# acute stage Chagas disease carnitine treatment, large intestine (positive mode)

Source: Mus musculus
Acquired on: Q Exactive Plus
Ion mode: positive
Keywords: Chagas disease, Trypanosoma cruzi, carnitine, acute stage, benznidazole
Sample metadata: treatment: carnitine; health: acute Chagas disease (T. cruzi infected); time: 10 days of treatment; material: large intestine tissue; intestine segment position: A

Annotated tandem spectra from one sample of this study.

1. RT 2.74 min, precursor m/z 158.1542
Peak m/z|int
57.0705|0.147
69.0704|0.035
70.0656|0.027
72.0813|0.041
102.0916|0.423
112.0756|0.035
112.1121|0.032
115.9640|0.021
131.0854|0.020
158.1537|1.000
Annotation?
Ion C9H20NO+, likely [M+H]+ of C9H19NO; structure open.
Candidates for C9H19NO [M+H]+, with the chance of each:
12% N,N-dibutylformamide, CCCCN(C=O)CCCC
4% N-(2-methylpropyl)pentanamide, CCCCC(=O)NCC(C)C
84% not listed

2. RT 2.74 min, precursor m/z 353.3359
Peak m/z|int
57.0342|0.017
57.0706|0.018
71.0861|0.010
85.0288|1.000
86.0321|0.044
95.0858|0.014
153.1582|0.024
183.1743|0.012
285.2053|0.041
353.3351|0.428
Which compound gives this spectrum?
Unassigned.

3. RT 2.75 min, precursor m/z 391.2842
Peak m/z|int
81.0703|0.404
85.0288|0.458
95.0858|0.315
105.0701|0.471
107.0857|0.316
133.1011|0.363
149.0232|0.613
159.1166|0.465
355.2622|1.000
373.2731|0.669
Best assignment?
The ion is C24H39O4+. Likely class: Steroids and steroid derivatives.

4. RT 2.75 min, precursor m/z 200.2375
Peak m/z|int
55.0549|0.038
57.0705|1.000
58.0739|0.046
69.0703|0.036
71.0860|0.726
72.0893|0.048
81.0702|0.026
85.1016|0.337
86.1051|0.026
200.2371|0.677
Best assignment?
The ion is C13H30N+. Likely class: Organonitrogen compounds.

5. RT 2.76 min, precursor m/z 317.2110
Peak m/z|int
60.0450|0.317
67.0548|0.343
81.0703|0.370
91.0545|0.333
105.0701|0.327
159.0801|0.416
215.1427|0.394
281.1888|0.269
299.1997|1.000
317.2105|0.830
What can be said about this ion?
The ion is C20H29O3+.
Candidates, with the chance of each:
30% 15-deoxy-PGJ2, CCCCCC=CC=C1C(=O)C=CC1CC=CCCCC(=O)O as [M+H]+
11% delta-12-PGJ2 (LMFA03010020), CCCCCC(O)CC=C1C(=O)C=CC1CC=CCCCC(=O)O as [M+H-H2O]+
9% 15-deoxy-Delta(12,14)-prostaglandin A2, CCCCCC=CC=C1C=CC(=O)C1CC=CCCCC(=O)O as [M+H]+
50% not listed

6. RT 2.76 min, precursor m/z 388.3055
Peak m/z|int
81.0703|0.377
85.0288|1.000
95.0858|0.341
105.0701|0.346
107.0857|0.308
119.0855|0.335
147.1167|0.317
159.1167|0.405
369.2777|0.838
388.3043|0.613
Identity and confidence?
Assigned ions: 159.1167 C12H15+, 85.0288 C4H5O2+, 81.0703 C6H9+. [M+H]+ of CAR 14:0;O, C21H41NO5 (rule-based lipid annotation). The places of the oxygens and of any double bond are not determined.

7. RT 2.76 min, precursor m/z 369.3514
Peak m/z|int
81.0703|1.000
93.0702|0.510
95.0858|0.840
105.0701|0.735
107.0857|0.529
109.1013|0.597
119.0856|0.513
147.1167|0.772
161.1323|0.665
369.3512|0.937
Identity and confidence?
The ion is C27H45+. Likely class: Steroids and steroid derivatives.

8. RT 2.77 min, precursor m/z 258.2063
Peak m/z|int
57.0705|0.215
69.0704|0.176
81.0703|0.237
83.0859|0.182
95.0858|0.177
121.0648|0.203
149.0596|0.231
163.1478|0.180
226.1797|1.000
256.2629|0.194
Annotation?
Ion C14H28NO3+, likely [M+H]+ of C14H27NO3; structure open.

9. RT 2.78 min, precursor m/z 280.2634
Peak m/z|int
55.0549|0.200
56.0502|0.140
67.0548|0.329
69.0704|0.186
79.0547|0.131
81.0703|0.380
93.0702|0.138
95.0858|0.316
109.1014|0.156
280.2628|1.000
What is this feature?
Peaks explained: 95.0858 C7H11+, 81.0703 C6H9+, 67.0548 C5H7+, 55.0549 C4H7+. The ion is C18H34NO+.

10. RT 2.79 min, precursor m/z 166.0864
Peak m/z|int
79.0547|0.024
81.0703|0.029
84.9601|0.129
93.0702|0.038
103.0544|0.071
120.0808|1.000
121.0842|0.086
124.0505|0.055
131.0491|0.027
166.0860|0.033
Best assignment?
C9H11NO2, [M+H]+: Phenylalanine or an isomer (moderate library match). NC(Cc1ccccc1)C(=O)O. Compound class: Carboxylic acids and derivatives.

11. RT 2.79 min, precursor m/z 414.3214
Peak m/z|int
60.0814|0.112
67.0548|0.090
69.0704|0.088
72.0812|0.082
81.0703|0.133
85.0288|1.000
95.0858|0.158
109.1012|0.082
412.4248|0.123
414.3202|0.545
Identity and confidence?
Main product ions: 95.0858 C7H11+, 85.0288 C4H5O2+, 81.0703 C6H9+. [M+H]+ of CAR 16:1;O, C23H43NO5 (rule-based lipid annotation). Only the carbons, unsaturation and extra oxygens of the chain are known.

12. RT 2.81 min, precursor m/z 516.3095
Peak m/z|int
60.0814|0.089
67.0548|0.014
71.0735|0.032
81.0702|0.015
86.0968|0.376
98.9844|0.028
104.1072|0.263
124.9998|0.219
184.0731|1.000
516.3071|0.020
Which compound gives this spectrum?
Fragments: 184.0731 C5H15NO4P+, 104.1072 C5H14NO+, 86.0968 C5H12N+. lysophosphatidylcholine; LPC 18:4; C26H46NO7P; [M+H]+. Double-bond position and branching are not determined.

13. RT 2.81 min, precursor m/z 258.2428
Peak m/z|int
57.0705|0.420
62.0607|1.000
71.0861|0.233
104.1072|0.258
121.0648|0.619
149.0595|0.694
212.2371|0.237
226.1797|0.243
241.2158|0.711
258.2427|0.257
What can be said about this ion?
N-acylethanolamine; NAE 13:0; C15H31NO2; [M+H]+.

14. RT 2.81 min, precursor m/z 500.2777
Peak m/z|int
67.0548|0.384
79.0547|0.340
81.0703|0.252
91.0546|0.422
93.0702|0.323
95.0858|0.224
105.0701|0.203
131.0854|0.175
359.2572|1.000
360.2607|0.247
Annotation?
Level 3: LPE 20:5 | C25H42NO7P | [M+H]+. Double-bond position and branching are not determined.

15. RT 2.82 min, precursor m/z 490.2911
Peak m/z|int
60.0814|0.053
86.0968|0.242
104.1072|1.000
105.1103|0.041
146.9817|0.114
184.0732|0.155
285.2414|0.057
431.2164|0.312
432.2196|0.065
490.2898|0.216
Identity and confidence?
C22H46NO7P, seen as [M+Na]+: LPC 14:0. (lysophosphatidylcholine)

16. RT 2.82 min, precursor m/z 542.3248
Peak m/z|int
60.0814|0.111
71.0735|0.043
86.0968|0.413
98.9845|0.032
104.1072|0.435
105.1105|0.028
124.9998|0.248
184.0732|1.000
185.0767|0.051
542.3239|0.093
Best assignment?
The ion is C26H50NNaO7P+. Another ion of the same compound would help confirm this.

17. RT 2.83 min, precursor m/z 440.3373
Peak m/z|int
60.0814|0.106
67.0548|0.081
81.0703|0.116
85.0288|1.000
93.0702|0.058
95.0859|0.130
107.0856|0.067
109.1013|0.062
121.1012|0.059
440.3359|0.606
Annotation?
CAR 18:2;O, C25H45NO5, [M+H]+; acylcarnitine by its class-specific fragments. Only the carbons, unsaturation and extra oxygens of the chain are known.

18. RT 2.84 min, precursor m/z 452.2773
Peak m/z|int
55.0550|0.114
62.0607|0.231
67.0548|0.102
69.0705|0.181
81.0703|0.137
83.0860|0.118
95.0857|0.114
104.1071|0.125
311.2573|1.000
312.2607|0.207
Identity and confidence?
Fragments: 311.2573 C19H35O3+, 62.0607 C2H8NO+. [M+H]+ of LPE 16:1, C21H42NO7P (rule-based lipid annotation).

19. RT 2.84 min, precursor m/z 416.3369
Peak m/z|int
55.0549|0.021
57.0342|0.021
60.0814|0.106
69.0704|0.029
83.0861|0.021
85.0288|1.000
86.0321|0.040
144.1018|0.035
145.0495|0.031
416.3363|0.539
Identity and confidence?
Peaks explained: 85.0288 C4H5O2+, 60.0814 C3H10N+. Level 3: CAR 16:0;O | C23H45NO5 | [M+H]+.

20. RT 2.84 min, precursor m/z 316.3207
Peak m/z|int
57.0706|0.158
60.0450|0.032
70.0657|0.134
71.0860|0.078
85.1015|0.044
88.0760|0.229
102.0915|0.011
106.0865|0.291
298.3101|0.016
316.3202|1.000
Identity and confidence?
Fragment formulas: 85.1015 C6H13+, 71.0860 C5H11+, 57.0706 C4H9+. The ion is C19H42NO2+.

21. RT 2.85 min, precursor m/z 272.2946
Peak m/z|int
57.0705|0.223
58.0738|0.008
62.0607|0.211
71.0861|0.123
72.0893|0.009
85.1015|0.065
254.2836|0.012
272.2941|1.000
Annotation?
Ion C17H38NO+, likely [M+H]+ of C17H37NO; structure open.
Candidates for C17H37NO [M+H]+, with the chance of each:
12% CCCCCCCCCCCCCC(C)NCCO (in silico)
10% 2-pentadecoxyethanamine, CCCCCCCCCCCCCCCOCCN
78% not listed

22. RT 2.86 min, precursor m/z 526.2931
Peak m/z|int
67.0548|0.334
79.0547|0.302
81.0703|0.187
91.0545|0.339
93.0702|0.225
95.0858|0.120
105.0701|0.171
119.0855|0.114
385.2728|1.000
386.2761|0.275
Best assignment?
Level 3: LPE 22:6 | C27H44NO7P | [M+H]+. Double-bond position and branching are not determined.

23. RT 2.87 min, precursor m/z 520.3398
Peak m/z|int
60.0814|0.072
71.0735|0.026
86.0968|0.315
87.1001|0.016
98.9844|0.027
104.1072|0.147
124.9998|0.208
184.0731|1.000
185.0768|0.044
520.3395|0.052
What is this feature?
[M+H]+ of LPC 18:2, C26H50NO7P (rule-based lipid annotation).

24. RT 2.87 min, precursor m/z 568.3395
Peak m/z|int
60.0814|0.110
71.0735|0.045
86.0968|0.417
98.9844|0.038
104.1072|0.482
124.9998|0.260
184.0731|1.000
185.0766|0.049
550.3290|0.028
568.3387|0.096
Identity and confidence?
Level 3: LPC 22:6 | C30H50NO7P | [M+H]+.

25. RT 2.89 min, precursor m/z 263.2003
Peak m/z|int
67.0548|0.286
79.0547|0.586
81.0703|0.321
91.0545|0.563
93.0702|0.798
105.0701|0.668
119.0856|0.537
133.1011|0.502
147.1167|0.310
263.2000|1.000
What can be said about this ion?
The ion is C17H27O2+.

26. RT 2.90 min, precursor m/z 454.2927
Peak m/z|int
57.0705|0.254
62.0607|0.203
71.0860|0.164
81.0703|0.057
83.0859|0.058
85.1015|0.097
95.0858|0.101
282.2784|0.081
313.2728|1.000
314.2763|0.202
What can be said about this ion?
Fragments are those of a lysophosphatidylethanolamine. Mass fits LPE 16:0, C21H44NO7P, as [M+H]+.

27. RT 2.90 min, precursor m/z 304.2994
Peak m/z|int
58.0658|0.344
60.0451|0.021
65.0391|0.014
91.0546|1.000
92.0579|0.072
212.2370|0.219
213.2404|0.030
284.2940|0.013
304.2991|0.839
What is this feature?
Benzododecinium, CCCCCCCCCCCC[N+](C)(C)Cc1ccccc1 or a close isomer (C21H38N, [M]+). Likely class: Benzene and substituted derivatives.
Candidates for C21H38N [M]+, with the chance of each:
48% Benzododecinium, CCCCCCCCCCCC[N+](C)(C)Cc1ccccc1
52% not listed

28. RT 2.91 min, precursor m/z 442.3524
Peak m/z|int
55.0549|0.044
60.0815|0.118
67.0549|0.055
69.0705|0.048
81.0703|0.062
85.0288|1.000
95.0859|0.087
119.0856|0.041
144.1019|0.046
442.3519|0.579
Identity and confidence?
Level 3: CAR 18:1;O | C25H47NO5 | [M+H]+. Only the carbons, unsaturation and extra oxygens of the chain are known.

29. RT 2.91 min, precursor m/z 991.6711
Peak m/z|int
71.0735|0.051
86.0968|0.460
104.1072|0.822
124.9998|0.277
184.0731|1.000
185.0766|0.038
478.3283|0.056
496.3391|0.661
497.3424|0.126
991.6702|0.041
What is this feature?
The ion is C48H101N2O14P2+. Likely class: Glycerophospholipids.

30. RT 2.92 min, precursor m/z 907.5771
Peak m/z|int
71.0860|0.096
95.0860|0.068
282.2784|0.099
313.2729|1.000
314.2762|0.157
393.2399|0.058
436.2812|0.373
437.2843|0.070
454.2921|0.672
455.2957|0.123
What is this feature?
The ion is C42H89N2O14P2+. Likely class: Glycerophospholipids.

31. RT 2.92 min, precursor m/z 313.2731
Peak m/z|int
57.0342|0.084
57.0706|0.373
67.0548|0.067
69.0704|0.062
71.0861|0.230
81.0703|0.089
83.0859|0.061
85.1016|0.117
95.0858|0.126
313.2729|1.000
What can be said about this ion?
The ion is C19H37O3+. Likely class: Glycerolipids. May be an in-source fragment.

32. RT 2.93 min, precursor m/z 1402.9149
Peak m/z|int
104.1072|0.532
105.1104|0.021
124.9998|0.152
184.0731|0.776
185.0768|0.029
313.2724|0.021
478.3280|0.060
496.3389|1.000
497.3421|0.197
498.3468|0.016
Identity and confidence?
Not annotated.

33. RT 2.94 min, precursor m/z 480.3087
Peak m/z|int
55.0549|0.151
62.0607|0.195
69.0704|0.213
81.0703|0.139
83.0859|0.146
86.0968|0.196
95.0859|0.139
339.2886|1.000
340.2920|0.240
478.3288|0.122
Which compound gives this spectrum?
Assigned ions: 339.2886 C21H39O3+, 86.0968 C5H12N+, 69.0704 C5H9+. The ion is C23H47NO7P+. Likely class: Glycerophospholipids.

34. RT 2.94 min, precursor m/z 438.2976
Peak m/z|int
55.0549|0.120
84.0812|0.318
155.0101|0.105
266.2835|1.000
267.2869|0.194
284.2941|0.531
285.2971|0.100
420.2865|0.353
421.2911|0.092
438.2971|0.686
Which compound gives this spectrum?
Tentative: LPE O-16:1 (C21H44NO6P, [M+H]+). Class: ether lysophosphatidylethanolamine.

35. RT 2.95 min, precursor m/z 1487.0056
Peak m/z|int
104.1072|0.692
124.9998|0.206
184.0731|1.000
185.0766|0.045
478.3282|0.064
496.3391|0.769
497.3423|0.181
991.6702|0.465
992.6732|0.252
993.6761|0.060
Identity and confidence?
No annotation.

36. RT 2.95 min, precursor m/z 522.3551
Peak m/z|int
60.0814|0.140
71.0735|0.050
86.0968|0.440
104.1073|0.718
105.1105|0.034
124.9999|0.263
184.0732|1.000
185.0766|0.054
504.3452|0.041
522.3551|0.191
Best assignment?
Main product ions: 184.0732 C5H15NO4P+, 104.1073 C5H14NO+. lysophosphatidylcholine; LPC 18:1; C26H52NO7P; [M+H]+. The chain is known only by its carbons and double bonds.

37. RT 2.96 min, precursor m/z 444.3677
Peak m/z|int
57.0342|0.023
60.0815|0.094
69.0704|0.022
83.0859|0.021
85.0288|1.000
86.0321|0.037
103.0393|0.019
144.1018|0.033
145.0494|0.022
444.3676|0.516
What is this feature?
Peaks explained: 85.0288 C4H5O2+, 60.0815 C3H10N+. [M+H]+ of CAR 18:0;O, C25H49NO5 (rule-based lipid annotation). Only the carbons, unsaturation and extra oxygens of the chain are known.

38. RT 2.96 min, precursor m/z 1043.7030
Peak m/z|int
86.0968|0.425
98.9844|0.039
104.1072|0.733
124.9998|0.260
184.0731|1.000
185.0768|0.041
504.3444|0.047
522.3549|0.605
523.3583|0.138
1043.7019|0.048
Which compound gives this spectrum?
Main product ions: 184.0731 C5H15NO4P+, 124.9998 C2H6O4P+, 104.1072 C5H14NO+, 86.0968 C5H12N+. The ion is C52H105N2O14P2+. Likely class: Glycerophospholipids.
